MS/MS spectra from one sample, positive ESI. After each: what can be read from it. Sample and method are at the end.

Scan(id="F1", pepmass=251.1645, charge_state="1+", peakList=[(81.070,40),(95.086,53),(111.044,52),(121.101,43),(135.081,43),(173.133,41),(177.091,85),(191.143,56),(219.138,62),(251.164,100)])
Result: The ion is C15H23O3+. tR 9.3 min.

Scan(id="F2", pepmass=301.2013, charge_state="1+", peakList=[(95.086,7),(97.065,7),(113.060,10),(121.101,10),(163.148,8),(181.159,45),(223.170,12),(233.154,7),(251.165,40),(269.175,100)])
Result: Level 3: related to the [M+H]+ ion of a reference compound, COC(=O)C1=CC(O)C23OOC1CC2(C)CCC3C(C)C, with +H4 (+4.0313 Da). 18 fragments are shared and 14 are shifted. So [M+H]+ of C16H28O5. The scaffold is a hypothesis. tR 9.3 min.

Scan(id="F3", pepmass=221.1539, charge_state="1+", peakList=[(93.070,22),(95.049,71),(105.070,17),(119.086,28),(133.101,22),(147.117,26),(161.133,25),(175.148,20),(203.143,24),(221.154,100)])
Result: The ion is C14H21O2+. tR 9.3 min.

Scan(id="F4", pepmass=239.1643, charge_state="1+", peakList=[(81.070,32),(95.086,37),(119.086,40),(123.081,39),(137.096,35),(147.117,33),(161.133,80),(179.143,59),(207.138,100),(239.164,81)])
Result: The ion is C14H23O3+. tR 9.3 min.

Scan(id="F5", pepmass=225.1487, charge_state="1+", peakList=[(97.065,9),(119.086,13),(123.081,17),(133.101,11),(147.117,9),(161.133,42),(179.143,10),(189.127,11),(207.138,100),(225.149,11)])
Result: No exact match. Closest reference: 9a-hydroxy-3,4a,5-trimethyl-5,6,7,8,8a,9-hexahydro-4H-benzo[f][1]benzofuran-2-one, CC1=C2CC3(C)C(C)CCCC3CC2(O)OC1=O ([M+H]+ 251.1642), shifted by -26.0157 (-C2H2). (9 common, 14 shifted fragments) Formula C13H20O3, [M+H]+. Treat the relationship as a lead only. tR 9.2 min.

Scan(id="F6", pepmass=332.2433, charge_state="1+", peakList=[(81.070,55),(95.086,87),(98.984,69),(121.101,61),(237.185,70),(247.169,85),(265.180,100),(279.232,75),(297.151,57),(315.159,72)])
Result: C17H34NO5+; most likely C17H30O5 as [M+NH4]+. No structure assigned. tR 9.2 min.

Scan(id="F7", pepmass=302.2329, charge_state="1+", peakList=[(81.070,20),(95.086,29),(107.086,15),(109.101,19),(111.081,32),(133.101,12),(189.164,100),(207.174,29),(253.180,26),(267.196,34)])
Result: The ion is C16H32NO4+. tR 9.3 min.

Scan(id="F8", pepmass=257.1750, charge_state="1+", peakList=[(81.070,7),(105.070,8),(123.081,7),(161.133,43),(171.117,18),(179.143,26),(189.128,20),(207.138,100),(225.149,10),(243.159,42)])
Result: The ion is C14H25O4+. tR 9.3 min.

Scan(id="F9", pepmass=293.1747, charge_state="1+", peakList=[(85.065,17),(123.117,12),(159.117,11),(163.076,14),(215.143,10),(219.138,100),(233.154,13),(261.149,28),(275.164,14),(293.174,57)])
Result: The ion is C17H25O4+. tR 9.2 min.

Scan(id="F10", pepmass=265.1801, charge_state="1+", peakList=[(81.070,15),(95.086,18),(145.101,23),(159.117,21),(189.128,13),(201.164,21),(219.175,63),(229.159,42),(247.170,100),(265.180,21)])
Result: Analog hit: Damsin | C=C1C(=O)OC2C1CCC(C)C1CCC(=O)C12C | [M+H]+ | delta +16.0313 | +CH4. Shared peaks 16, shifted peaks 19. Formula C16H24O3, [M+H]+. The link is tentative. Co-elutes with F6, which gives this ion as a fragment: possibly formed in the source. tR 9.3 min.

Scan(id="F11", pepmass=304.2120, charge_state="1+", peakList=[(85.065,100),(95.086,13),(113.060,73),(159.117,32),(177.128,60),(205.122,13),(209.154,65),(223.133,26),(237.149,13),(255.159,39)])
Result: The ion is C15H30NO5+. tR 9.3 min.

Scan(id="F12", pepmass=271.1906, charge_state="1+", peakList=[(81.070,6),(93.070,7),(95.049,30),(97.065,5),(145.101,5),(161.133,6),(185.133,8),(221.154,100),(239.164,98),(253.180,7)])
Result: C15H27O4+; most likely C15H26O4 as [M+H]+. No structure assigned. tR 9.3 min.

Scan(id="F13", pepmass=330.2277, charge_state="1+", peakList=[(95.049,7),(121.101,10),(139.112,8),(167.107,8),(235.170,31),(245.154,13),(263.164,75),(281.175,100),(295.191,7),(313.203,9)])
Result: The ion is C17H32NO5+. tR 9.3 min.

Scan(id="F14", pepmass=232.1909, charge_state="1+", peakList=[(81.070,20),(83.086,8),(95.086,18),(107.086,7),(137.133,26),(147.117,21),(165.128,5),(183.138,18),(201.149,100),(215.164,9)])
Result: The ion is C12H26NO3+. tR 9.3 min.

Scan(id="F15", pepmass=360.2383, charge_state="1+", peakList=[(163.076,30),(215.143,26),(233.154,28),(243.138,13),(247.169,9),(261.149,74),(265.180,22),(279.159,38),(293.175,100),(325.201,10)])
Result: C18H34NO6+; most likely C18H30O6 as [M+NH4]+. No structure assigned. tR 9.3 min.

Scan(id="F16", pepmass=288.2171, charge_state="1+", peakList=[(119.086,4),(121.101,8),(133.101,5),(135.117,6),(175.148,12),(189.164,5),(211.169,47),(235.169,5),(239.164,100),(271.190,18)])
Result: The ion is C15H30NO4+. tR 9.2 min.

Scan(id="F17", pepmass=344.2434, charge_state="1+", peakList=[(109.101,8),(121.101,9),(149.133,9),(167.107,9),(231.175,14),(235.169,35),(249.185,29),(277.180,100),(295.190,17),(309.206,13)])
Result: The ion is C18H34NO5+. tR 9.2 min.

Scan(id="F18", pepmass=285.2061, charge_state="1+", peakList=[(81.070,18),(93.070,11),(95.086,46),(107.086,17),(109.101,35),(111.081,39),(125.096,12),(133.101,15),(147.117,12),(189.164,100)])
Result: C16H29O4+; most likely C16H28O4 as [M+H]+. No structure assigned. tR 9.3 min.

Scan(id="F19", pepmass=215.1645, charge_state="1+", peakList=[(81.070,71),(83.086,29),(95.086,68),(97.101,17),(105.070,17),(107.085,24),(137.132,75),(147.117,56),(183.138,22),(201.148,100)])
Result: C12H23O3+; most likely C12H22O3 as [M+H]+. No structure assigned. tR 9.3 min.

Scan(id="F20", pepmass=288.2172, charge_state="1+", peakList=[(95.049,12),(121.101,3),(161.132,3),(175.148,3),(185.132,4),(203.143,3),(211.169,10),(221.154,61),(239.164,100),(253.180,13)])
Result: The ion is C15H30NO4+. tR 9.3 min.

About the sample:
Source given for the study: Ocean Environmental Samples
MS platform: Q Exactive
Sample: method: Q Exactive LC-MS
Title: 220420 PlumesBlooms EnvMetabOrbi
Accession: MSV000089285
